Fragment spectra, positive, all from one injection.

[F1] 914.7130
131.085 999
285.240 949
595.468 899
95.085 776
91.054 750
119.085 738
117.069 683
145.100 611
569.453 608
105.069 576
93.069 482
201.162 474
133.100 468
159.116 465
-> [M+NH4]+ of TG 56:11, C59H92O6 (rule-based lipid annotation). Observed at 67.0 min.
Fragment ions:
- m/z 91.054 C7H7+
- m/z 93.069 C7H9+
- m/z 95.085 C7H11+
- m/z 105.069 C8H9+
- m/z 117.069 C9H9+
- m/z 119.085 C9H11+
- m/z 131.085 C10H11+
- m/z 133.100 C10H13+
- m/z 145.100 C11H13+
- m/z 159.116 C12H15+
- m/z 201.162 C15H21+
- m/z 285.240 C17H33O3+
- m/z 569.453 C37H61O4+
- m/z 595.468 C39H63O4+

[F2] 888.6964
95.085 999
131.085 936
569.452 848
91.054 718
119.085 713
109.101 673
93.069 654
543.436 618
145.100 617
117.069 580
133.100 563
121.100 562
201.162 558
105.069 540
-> Level 3: TG 54:10 | C57H90O6 | [M+NH4]+. Sum composition; the individual chains are not resolved. Observed at 66.3 min.
Fragment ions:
- m/z 91.054 C7H7+
- m/z 93.069 C7H9+
- m/z 95.085 C7H11+
- m/z 105.069 C8H9+
- m/z 109.101 C8H13+
- m/z 117.069 C9H9+
- m/z 119.085 C9H11+
- m/z 121.100 C9H13+
- m/z 131.085 C10H11+
- m/z 133.100 C10H13+
- m/z 145.100 C11H13+
- m/z 201.162 C15H21+
- m/z 543.436 C35H59O4+
- m/z 569.452 C37H61O4+

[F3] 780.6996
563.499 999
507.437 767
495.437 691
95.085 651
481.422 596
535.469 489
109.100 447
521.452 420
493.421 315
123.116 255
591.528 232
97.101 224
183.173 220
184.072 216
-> [M+NH4]+ of TG 45:1, C48H90O6 (rule-based lipid annotation). Only the total of carbons and double bonds is known. Observed at 68.7 min.
Fragment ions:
- m/z 95.085 C7H11+
- m/z 97.101 C7H13+
- m/z 109.100 C8H13+
- m/z 123.116 C9H15+
- m/z 183.173 C12H23O+
- m/z 481.422 C30H57O4+
- m/z 493.421 C31H57O4+
- m/z 495.437 C31H59O4+
- m/z 507.437 C32H59O4+
- m/z 521.452 C33H61O4+
- m/z 535.469 C34H63O4+
- m/z 563.499 C36H67O4+
- m/z 591.528 C38H71O4+

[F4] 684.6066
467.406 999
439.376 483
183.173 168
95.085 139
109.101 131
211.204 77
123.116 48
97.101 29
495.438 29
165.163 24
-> Level 3: TG 38:0 | C41H78O6 | [M+NH4]+. Sum composition; the individual chains are not resolved. Observed at 65.2 min.
Fragment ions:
- m/z 95.085 C7H11+
- m/z 109.101 C8H13+
- m/z 123.116 C9H15+
- m/z 183.173 C12H23O+
- m/z 211.204 C14H27O+
- m/z 439.376 C27H51O4+
- m/z 467.406 C29H55O4+

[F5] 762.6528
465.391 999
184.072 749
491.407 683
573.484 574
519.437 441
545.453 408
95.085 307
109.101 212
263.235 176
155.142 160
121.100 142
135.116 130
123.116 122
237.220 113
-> [M+NH4]+ of TG 44:3, C47H84O6 (rule-based lipid annotation). Only the total of carbons and double bonds is known. Observed at 65.9 min.
Fragment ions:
- m/z 95.085 C7H11+
- m/z 109.101 C8H13+
- m/z 121.100 C9H13+
- m/z 123.116 C9H15+
- m/z 135.116 C10H15+
- m/z 155.142 C10H19O+
- m/z 237.220 C16H29O+
- m/z 263.235 C18H31O+
- m/z 465.391 C29H53O4+
- m/z 491.407 C31H55O4+
- m/z 519.437 C33H59O4+
- m/z 545.453 C35H61O4+
- m/z 573.484 C37H65O4+

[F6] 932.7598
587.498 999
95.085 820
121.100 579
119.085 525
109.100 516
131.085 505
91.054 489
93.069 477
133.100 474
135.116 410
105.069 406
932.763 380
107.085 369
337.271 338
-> [M+NH4]+ of TG 57:9, C60H98O6 (rule-based lipid annotation). Only the total of carbons and double bonds is known. Observed at 68.6 min.
Fragment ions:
- m/z 91.054 C7H7+
- m/z 93.069 C7H9+
- m/z 95.085 C7H11+
- m/z 105.069 C8H9+
- m/z 107.085 C8H11+
- m/z 109.100 C8H13+
- m/z 119.085 C9H11+
- m/z 121.100 C9H13+
- m/z 131.085 C10H11+
- m/z 133.100 C10H13+
- m/z 135.116 C10H15+
- m/z 337.271 C21H37O3+
- m/z 587.498 C38H67O4+
- m/z 932.763 precursor

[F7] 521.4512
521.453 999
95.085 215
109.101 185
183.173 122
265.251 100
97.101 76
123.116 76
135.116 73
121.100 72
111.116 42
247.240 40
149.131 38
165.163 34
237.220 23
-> Composition C33H61O4+; not identified further. Estimated probability 1.00. Observed at 68.0 min.
Fragment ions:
- m/z 95.085 C7H11+
- m/z 97.101 C7H13+
- m/z 109.101 C8H13+
- m/z 111.116 C8H15+
- m/z 121.100 C9H13+
- m/z 123.116 C9H15+
- m/z 135.116 C10H15+
- m/z 149.131 C11H17+
- m/z 165.163 C12H21+
- m/z 183.173 C12H23O+
- m/z 237.220 C16H29O+
- m/z 247.240 C18H31+
- m/z 265.251 C18H33O+
- m/z 521.453 precursor

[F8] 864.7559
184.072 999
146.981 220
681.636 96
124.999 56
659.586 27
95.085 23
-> Unknown. Observed at 65.3 min.

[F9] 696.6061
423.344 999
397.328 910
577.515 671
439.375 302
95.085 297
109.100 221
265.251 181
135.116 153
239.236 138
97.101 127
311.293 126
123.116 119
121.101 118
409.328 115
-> [M+NH4]+ of TG 39:1, C42H78O6 (rule-based lipid annotation). Observed at 65.3 min.
Fragment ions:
- m/z 95.085 C7H11+
- m/z 97.101 C7H13+
- m/z 109.100 C8H13+
- m/z 121.101 C9H13+
- m/z 123.116 C9H15+
- m/z 135.116 C10H15+
- m/z 239.236 C16H31O+
- m/z 265.251 C18H33O+
- m/z 311.293 C20H39O2+
- m/z 397.328 C24H45O4+
- m/z 409.328 C25H45O4+
- m/z 423.344 C26H47O4+
- m/z 439.375 C27H51O4+
- m/z 577.515 C37H69O4+

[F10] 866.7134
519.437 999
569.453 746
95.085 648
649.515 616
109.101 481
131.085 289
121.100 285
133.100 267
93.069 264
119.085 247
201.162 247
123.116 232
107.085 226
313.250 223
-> triacylglycerol; TG 52:7; C55H92O6; [M+NH4]+. Observed at 67.2 min.
Fragment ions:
- m/z 93.069 C7H9+
- m/z 95.085 C7H11+
- m/z 107.085 C8H11+
- m/z 109.101 C8H13+
- m/z 119.085 C9H11+
- m/z 121.100 C9H13+
- m/z 123.116 C9H15+
- m/z 131.085 C10H11+
- m/z 133.100 C10H13+
- m/z 201.162 C15H21+
- m/z 313.250 C22H33O+
- m/z 519.437 C33H59O4+
- m/z 569.453 C37H61O4+
- m/z 649.515 C43H69O4+

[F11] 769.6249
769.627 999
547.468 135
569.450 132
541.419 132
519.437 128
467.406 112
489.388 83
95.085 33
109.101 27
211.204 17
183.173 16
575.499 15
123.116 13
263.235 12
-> Ion C47H86NaO6+, likely [M+Na]+ of C47H86O6; structure open. Estimated probability 0.91. Observed at 67.1 min.
Fragment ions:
- m/z 95.085 C7H11+
- m/z 109.101 C8H13+
- m/z 123.116 C9H15+
- m/z 183.173 C12H23O+
- m/z 211.204 C14H27O+
- m/z 263.235 C18H31O+
- m/z 541.419 C33H58NaO4+
- m/z 569.450 C35H62NaO4+
- m/z 769.627 precursor

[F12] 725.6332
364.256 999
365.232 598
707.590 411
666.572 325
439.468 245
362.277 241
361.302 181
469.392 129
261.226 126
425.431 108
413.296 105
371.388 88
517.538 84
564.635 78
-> Composition C43H85N2O6+; not identified further. Another ion of the same compound would help confirm this. Estimated probability 0.97. Observed at 65.3 min.
Fragment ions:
- m/z 413.296 C22H41N2O5+
- m/z 425.431 C28H57O2+

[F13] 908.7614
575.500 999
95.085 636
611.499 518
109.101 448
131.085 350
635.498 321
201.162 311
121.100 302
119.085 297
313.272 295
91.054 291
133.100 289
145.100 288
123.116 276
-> triacylglycerol; TG 55:7; C58H98O6; [M+NH4]+. Only the total of carbons and double bonds is known. Observed at 68.9 min.
Fragment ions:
- m/z 91.054 C7H7+
- m/z 95.085 C7H11+
- m/z 109.101 C8H13+
- m/z 119.085 C9H11+
- m/z 121.100 C9H13+
- m/z 123.116 C9H15+
- m/z 131.085 C10H11+
- m/z 133.100 C10H13+
- m/z 145.100 C11H13+
- m/z 201.162 C15H21+
- m/z 313.272 C19H37O3+
- m/z 575.500 C37H67O4+
- m/z 611.499 C40H67O4+
- m/z 635.498 C42H67O4+

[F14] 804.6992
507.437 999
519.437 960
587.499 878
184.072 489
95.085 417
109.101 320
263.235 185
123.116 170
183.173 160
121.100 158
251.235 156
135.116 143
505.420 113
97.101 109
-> triacylglycerol; TG 47:3; C50H90O6; [M+NH4]+. Sum composition; the individual chains are not resolved. Observed at 67.8 min.
Fragment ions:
- m/z 95.085 C7H11+
- m/z 97.101 C7H13+
- m/z 109.101 C8H13+
- m/z 121.100 C9H13+
- m/z 123.116 C9H15+
- m/z 135.116 C10H15+
- m/z 183.173 C12H23O+
- m/z 251.235 C17H31O+
- m/z 263.235 C18H31O+
- m/z 505.420 C32H57O4+
- m/z 507.437 C32H59O4+
- m/z 519.437 C33H59O4+
- m/z 587.499 C38H67O4+

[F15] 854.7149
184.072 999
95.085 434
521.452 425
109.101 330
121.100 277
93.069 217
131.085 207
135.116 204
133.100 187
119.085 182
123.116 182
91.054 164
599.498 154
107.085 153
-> [M+NH4]+ of TG 51:6, C54H92O6 (rule-based lipid annotation). Sum composition; the individual chains are not resolved. Observed at 67.8 min.
Fragment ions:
- m/z 91.054 C7H7+
- m/z 93.069 C7H9+
- m/z 95.085 C7H11+
- m/z 107.085 C8H11+
- m/z 109.101 C8H13+
- m/z 119.085 C9H11+
- m/z 121.100 C9H13+
- m/z 123.116 C9H15+
- m/z 131.085 C10H11+
- m/z 133.100 C10H13+
- m/z 135.116 C10H15+
- m/z 521.452 C33H61O4+
- m/z 599.498 C39H67O4+

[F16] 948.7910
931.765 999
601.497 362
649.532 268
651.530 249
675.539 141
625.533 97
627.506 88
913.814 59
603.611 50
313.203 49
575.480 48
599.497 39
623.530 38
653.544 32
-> triacylglycerol; TG 58:8; C61H102O6; [M+NH4]+. Only the total of carbons and double bonds is known. Observed at 69.4 min.
Fragment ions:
- m/z 575.480 C40H63O2+
- m/z 601.497 C42H65O2+
- m/z 625.533 C38H73O6+
- m/z 651.530 C43H71O4+
- m/z 675.539 C41H73NO6+•
- m/z 931.765 C61H103O6+ (loss of NH3)

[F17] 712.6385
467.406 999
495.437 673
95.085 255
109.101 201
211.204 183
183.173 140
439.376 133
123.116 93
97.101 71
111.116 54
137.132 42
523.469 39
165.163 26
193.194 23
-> Lipid: TG 40:0 (C43H82O6, [M+NH4]+). Sum composition; the individual chains are not resolved. Observed at 66.6 min.
Fragment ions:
- m/z 95.085 C7H11+
- m/z 97.101 C7H13+
- m/z 109.101 C8H13+
- m/z 111.116 C8H15+
- m/z 123.116 C9H15+
- m/z 137.132 C10H17+
- m/z 183.173 C12H23O+
- m/z 211.204 C14H27O+
- m/z 439.376 C27H51O4+
- m/z 467.406 C29H55O4+
- m/z 495.437 C31H59O4+

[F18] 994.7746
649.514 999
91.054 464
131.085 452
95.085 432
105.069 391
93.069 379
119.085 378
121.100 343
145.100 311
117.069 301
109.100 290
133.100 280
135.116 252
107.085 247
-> triacylglycerol; TG 62:13; C65H100O6; [M+NH4]+. Observed at 68.5 min.
Fragment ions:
- m/z 91.054 C7H7+
- m/z 93.069 C7H9+
- m/z 95.085 C7H11+
- m/z 105.069 C8H9+
- m/z 107.085 C8H11+
- m/z 109.100 C8H13+
- m/z 117.069 C9H9+
- m/z 119.085 C9H11+
- m/z 121.100 C9H13+
- m/z 131.085 C10H11+
- m/z 133.100 C10H13+
- m/z 135.116 C10H15+
- m/z 145.100 C11H13+
- m/z 649.514 C43H69O4+

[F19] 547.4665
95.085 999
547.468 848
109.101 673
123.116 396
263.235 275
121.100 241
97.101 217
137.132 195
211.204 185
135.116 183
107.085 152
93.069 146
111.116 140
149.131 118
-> Ion C35H63O4+, likely [M+H-H2O]+ of C35H64O5; structure open. Likely class: Glycerolipids. Estimated probability 0.90. Observed at 67.1 min.
Fragment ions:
- m/z 93.069 C7H9+
- m/z 95.085 C7H11+
- m/z 97.101 C7H13+
- m/z 107.085 C8H11+
- m/z 109.101 C8H13+
- m/z 111.116 C8H15+
- m/z 121.100 C9H13+
- m/z 123.116 C9H15+
- m/z 135.116 C10H15+
- m/z 137.132 C10H17+
- m/z 149.131 C11H17+
- m/z 211.204 C14H27O+
- m/z 263.235 C18H31O+
- m/z 547.468 precursor

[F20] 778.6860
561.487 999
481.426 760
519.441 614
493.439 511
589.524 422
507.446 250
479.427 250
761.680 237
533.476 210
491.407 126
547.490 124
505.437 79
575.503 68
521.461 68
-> Composition C48H92NO6+; not identified further. Likely class: Glycerolipids. Estimated probability 0.97. Observed at 67.6 min.
Fragment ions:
- m/z 491.407 C31H55O4+
- m/z 519.441 C33H59O4+
- m/z 533.476 C31H65O6+
- m/z 547.490 C32H67O6+
- m/z 561.487 C36H65O4+
- m/z 575.503 C37H67O4+

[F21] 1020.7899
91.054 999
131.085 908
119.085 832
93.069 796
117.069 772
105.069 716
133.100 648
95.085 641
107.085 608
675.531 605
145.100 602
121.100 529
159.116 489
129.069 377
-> Ion C67H106NO6+, likely [M+NH4]+ of C67H102O6; structure open. Estimated probability 0.95. Observed at 68.3 min.
Fragment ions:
- m/z 91.054 C7H7+
- m/z 93.069 C7H9+
- m/z 95.085 C7H11+
- m/z 105.069 C8H9+
- m/z 107.085 C8H11+
- m/z 117.069 C9H9+
- m/z 119.085 C9H11+
- m/z 121.100 C9H13+
- m/z 129.069 C10H9+
- m/z 131.085 C10H11+
- m/z 133.100 C10H13+
- m/z 145.100 C11H13+
- m/z 159.116 C12H15+
- m/z 675.531 C45H71O4+

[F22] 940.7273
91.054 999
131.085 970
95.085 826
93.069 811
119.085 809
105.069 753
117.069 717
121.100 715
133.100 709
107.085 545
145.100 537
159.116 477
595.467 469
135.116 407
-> Lipid: TG 58:12 (C61H94O6, [M+NH4]+). Only the total of carbons and double bonds is known. Observed at 67.0 min.
Fragment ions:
- m/z 91.054 C7H7+
- m/z 93.069 C7H9+
- m/z 95.085 C7H11+
- m/z 105.069 C8H9+
- m/z 107.085 C8H11+
- m/z 117.069 C9H9+
- m/z 119.085 C9H11+
- m/z 121.100 C9H13+
- m/z 131.085 C10H11+
- m/z 133.100 C10H13+
- m/z 135.116 C10H15+
- m/z 145.100 C11H13+
- m/z 159.116 C12H15+
- m/z 595.467 C39H63O4+

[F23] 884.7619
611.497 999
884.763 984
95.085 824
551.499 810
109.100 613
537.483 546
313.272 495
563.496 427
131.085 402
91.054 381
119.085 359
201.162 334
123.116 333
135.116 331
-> [M+NH4]+ of TG 53:5, C56H98O6 (rule-based lipid annotation). Observed at 69.5 min.
Fragment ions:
- m/z 91.054 C7H7+
- m/z 95.085 C7H11+
- m/z 109.100 C8H13+
- m/z 119.085 C9H11+
- m/z 123.116 C9H15+
- m/z 131.085 C10H11+
- m/z 135.116 C10H15+
- m/z 201.162 C15H21+
- m/z 313.272 C19H37O3+
- m/z 537.483 C34H65O4+
- m/z 551.499 C35H67O4+
- m/z 611.497 C40H67O4+
- m/z 884.763 precursor

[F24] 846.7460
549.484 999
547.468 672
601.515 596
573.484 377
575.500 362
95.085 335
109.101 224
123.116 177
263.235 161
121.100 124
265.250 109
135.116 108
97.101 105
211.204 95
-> triacylglycerol; TG 50:3; C53H96O6; [M+NH4]+. Observed at 69.3 min.
Fragment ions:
- m/z 95.085 C7H11+
- m/z 97.101 C7H13+
- m/z 109.101 C8H13+
- m/z 121.100 C9H13+
- m/z 123.116 C9H15+
- m/z 135.116 C10H15+
- m/z 211.204 C14H27O+
- m/z 263.235 C18H31O+
- m/z 265.250 C18H33O+
- m/z 547.468 C35H63O4+
- m/z 549.484 C35H65O4+
- m/z 573.484 C37H65O4+
- m/z 575.500 C37H67O4+
- m/z 601.515 C39H69O4+

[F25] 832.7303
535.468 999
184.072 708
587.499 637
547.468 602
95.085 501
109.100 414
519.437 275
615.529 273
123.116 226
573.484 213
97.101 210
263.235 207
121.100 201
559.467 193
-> Level 3: TG 49:3 | C52H94O6 | [M+NH4]+. Only the total of carbons and double bonds is known. Observed at 68.9 min.
Fragment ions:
- m/z 95.085 C7H11+
- m/z 97.101 C7H13+
- m/z 109.100 C8H13+
- m/z 121.100 C9H13+
- m/z 123.116 C9H15+
- m/z 263.235 C18H31O+
- m/z 519.437 C33H59O4+
- m/z 535.468 C34H63O4+
- m/z 547.468 C35H63O4+
- m/z 559.467 C36H63O4+
- m/z 573.484 C37H65O4+
- m/z 587.499 C38H67O4+
- m/z 615.529 C40H71O4+

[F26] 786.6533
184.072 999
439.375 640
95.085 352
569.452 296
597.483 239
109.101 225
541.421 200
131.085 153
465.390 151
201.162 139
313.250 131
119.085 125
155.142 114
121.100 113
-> [M+NH4]+ of TG 46:5, C49H84O6 (rule-based lipid annotation). Observed at 65.7 min.
Fragment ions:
- m/z 95.085 C7H11+
- m/z 109.101 C8H13+
- m/z 119.085 C9H11+
- m/z 121.100 C9H13+
- m/z 131.085 C10H11+
- m/z 155.142 C10H19O+
- m/z 201.162 C15H21+
- m/z 313.250 C22H33O+
- m/z 439.375 C27H51O4+
- m/z 465.390 C29H53O4+
- m/z 541.421 C35H57O4+
- m/z 569.452 C37H61O4+
- m/z 597.483 C39H65O4+

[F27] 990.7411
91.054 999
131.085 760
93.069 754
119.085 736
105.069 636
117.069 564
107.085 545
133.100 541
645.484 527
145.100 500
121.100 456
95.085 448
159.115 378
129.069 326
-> Ion C65H100NO6+, likely [M+NH4]+ of C65H96O6; structure open. Likely class: Glycerolipids. Estimated probability 0.98. Observed at 67.0 min.
Fragment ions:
- m/z 91.054 C7H7+
- m/z 93.069 C7H9+
- m/z 95.085 C7H11+
- m/z 105.069 C8H9+
- m/z 107.085 C8H11+
- m/z 117.069 C9H9+
- m/z 119.085 C9H11+
- m/z 121.100 C9H13+
- m/z 129.069 C10H9+
- m/z 131.085 C10H11+
- m/z 133.100 C10H13+
- m/z 145.100 C11H13+
- m/z 159.115 C12H15+
- m/z 645.484 C43H65O4+

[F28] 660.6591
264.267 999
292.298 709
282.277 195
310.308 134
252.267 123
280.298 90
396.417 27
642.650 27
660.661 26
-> Composition C44H86NO2+; not identified further. Estimated probability 1.00. Observed at 66.5 min.
Fragment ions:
- m/z 252.267 C17H34N+
- m/z 264.267 C18H34N+
- m/z 280.298 C19H38N+
- m/z 282.277 C18H36NO+
- m/z 292.298 C20H38N+
- m/z 310.308 C20H40NO+
- m/z 660.661 precursor

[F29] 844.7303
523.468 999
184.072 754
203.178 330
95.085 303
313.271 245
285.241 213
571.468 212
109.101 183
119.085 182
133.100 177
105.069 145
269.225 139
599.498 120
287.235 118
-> Lipid: TG 50:4 (C53H94O6, [M+NH4]+). Sum composition; the individual chains are not resolved. Observed at 69.0 min.
Fragment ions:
- m/z 95.085 C7H11+
- m/z 105.069 C8H9+
- m/z 109.101 C8H13+
- m/z 119.085 C9H11+
- m/z 133.100 C10H13+
- m/z 203.178 C15H23+
- m/z 269.225 C20H29+
- m/z 285.241 C17H33O3+
- m/z 287.235 C20H31O+
- m/z 313.271 C19H37O3+
- m/z 523.468 C33H63O4+
- m/z 571.468 C37H63O4+
- m/z 599.498 C39H67O4+

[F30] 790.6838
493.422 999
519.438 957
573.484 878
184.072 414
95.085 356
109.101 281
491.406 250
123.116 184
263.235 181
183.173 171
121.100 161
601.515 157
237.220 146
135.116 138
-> triacylglycerol; TG 46:3; C49H88O6; [M+NH4]+. Only the total of carbons and double bonds is known. Observed at 67.2 min.
Fragment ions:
- m/z 95.085 C7H11+
- m/z 109.101 C8H13+
- m/z 121.100 C9H13+
- m/z 123.116 C9H15+
- m/z 135.116 C10H15+
- m/z 183.173 C12H23O+
- m/z 237.220 C16H29O+
- m/z 263.235 C18H31O+
- m/z 491.406 C31H55O4+
- m/z 493.422 C31H57O4+
- m/z 519.438 C33H59O4+
- m/z 573.484 C37H65O4+
- m/z 601.515 C39H69O4+

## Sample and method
Species: Mus musculus
Material: lung
Method: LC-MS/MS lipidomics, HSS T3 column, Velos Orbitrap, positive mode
Strain: C57BL/6J
Project: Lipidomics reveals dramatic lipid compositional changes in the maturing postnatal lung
